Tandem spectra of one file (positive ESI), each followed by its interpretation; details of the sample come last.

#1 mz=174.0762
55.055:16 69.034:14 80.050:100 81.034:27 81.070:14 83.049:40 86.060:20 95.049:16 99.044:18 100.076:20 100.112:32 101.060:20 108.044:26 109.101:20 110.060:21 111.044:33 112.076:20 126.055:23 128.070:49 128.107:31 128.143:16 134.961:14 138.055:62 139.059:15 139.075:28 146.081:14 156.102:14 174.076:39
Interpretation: Composition C7H12NO4+; not identified further. (p = 0.98). Retention 8.6 min.
Peaks:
  55.055: C4H7+ loss of C3H5NO4
  69.034: C4H5O+ loss of C3H7NO3
  80.050: C5H6N+ loss of C2H6O4
  81.034: C5H5O+ loss of C2H7NO3
  81.070: C6H9+ loss of CH3NO4
  83.049: C5H7O+ loss of C2H5NO3
  86.060: C4H8NO+ loss of C3H4O3
  95.049: C6H7O+ loss of CH5NO3
  99.044: C5H7O2+ loss of C2H5NO2
  100.076: C5H10NO+ loss of C2H2O3
  101.060: C5H9O2+ loss of C2H3NO2
  108.044: C6H6NO+ loss of CH6O3
  110.060: C6H8NO+ loss of CH2O2 + H2O
  111.044: C6H7O2+ loss of CH5NO2
  112.076: C6H10NO+ loss of CH2O3
  126.055: C6H8NO2+ loss of CH4O2
  128.070: C6H10NO2+ loss of CH2O2
  138.055: C7H8NO2+ loss of 2 H2O
  146.081: C6H12NO3+ loss of CO
  174.076: C7H12NO4+ (precursor)

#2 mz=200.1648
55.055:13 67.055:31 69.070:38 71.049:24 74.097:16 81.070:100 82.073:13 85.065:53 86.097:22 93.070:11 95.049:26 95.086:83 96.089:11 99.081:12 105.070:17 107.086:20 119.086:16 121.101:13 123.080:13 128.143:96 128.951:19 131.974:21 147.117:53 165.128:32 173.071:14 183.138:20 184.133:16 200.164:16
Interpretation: Composition C11H22NO2+; not identified further. (p = 0.96). Retention 3.2 min.
Peaks:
  55.055: C4H7+ loss of C7H15NO2
  67.055: C5H7+ loss of C6H15NO2
  69.070: C5H9+ loss of C6H13NO2
  71.049: C4H7O+ loss of C7H15NO
  81.070: C6H9+ loss of C5H13NO2
  85.065: C5H9O+ loss of C6H13NO
  93.070: C7H9+ loss of C4H13NO2
  95.049: C6H7O+ loss of C5H15NO
  95.086: C7H11+ loss of C4H11NO2
  99.081: C6H11O+ loss of C5H11NO
  105.070: C8H9+ loss of C3H13NO2
  107.086: C8H11+ loss of C3H11NO2
  119.086: C9H11+ loss of C2H11NO2
  121.101: C9H13+ loss of C2H9NO2
  123.080: C8H11O+ loss of C3H11NO
  147.117: C11H15+ loss of 2 H2O + NH3
  165.128: C11H17O+ loss of H2O + NH3
  183.138: C11H19O2+ loss of NH3
  184.133: C10H18NO2+ loss of CH4
  200.164: C11H22NO2+ (precursor)

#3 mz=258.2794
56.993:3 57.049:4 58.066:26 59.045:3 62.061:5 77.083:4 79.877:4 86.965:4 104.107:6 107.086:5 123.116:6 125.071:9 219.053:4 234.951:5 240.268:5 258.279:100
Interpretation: Composition C16H36NO+; not identified further. (p = 0.94). Retention 4.9 min.
Peaks:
  58.066: C3H8N+
  62.061: C2H8NO+ loss of C14H28
  104.107: C5H14NO+ loss of C11H22
  123.116: C9H15+ loss of C7H21NO
  240.268: C16H34N+ loss of H2O
  258.279: C16H36NO+ (precursor)

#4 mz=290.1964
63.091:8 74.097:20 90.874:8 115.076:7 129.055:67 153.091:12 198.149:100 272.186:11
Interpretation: Ion C14H28NO5+, likely [M+H]+ of C14H27NO5; structure open. (p = 0.82). Retention 2.7 min.
Peaks:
  74.097: C4H12N+
  115.076: C6H11O2+ loss of C8H17NO3
  129.055: C6H9O3+ loss of C8H19NO2
  153.091: C9H13O2+ loss of C5H15NO3
  198.149: C11H20NO2+ loss of C3H8O3
  272.186: C14H26NO4+ loss of H2O

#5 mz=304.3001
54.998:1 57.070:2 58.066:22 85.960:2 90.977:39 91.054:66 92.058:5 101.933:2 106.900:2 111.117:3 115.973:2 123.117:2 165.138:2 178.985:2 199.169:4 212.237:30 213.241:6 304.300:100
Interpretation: Benzododecinium, CCCCCCCCCCCC[N+](C)(C)Cc1ccccc1 or a close isomer (C21H38N, [M]+). Likely class: Benzene and substituted derivatives. (p = 0.92). Retention 4.9 min.
Peaks:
  58.066: C3H8N+
  91.054: C7H7+
  111.117: C8H15+ loss of C13H23N
  212.237: C14H30N+ loss of C7H8
  304.300: C21H38N+ (precursor)
Structure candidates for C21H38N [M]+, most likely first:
  Benzododecinium, CCCCCCCCCCCC[N+](C)(C)Cc1ccccc1: 92%
  other: 8%

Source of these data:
Species: Homo sapiens
Mass spectrometer: Q Exactive
Study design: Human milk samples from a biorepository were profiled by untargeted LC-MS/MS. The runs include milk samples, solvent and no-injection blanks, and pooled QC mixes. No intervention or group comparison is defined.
This injection: material: human milk
MassIVE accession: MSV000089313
